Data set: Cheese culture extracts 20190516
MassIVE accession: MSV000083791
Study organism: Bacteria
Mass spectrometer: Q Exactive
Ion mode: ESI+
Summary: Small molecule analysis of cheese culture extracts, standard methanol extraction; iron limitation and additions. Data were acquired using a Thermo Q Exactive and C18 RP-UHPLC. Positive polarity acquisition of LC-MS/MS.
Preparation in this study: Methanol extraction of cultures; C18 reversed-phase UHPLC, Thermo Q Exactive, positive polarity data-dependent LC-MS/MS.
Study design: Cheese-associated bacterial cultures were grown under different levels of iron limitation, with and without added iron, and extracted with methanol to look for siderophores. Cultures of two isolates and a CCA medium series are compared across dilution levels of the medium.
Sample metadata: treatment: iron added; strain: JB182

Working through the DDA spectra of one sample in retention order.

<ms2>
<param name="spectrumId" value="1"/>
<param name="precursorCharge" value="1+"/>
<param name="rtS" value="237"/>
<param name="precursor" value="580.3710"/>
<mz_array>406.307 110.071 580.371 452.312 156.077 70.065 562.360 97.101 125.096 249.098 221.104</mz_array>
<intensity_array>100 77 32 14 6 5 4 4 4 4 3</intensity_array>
<ion>"C23H40N3O3+" "C5H8N3+" "C29H50N5O7+ precursor" "C24H42N3O5+" "C6H10N3O2+" "C4H8N+" "C29H48N5O6+ loss of H2O" "" "" "" ""</ion>
</ms2>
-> Likely formula C29H49N5O7 ([M+H]+, ion C29H50N5O7+). Confidence 0.98.

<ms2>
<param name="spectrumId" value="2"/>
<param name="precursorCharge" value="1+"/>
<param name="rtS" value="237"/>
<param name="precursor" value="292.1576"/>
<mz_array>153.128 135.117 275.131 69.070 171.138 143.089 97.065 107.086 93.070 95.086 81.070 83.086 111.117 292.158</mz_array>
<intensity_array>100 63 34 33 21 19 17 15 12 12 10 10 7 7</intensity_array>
<ion>"C10H17O+" "C10H15+" "C13H23O4S+ loss of NH3" "C5H9+" "C10H19O2+" "C8H15S+" "C6H9O+" "C8H11+" "C7H9+" "C7H11+" "C6H9+" "C6H11+" "C8H15+" "C13H26NO4S+ precursor"</ion>
</ms2>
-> Composition C13H26NO4S+; not identified further. Likely class: Carboxylic acids and derivatives. Confidence 0.99.

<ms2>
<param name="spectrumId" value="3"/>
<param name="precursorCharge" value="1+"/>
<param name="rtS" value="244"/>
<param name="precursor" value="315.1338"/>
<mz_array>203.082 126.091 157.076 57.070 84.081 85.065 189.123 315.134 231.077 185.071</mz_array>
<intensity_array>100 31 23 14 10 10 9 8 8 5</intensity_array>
<ion>"C11H11N2O2+" "C7H12NO+" "C10H9N2+" "C4H9+" "C5H10N+" "C5H9O+" "" "C17H19N2O4+ precursor" "C12H11N2O3+ loss of C5H8O" "C11H9N2O+"</ion>
</ms2>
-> Tentative composition C17H19N2O4+. Confidence 0.90.
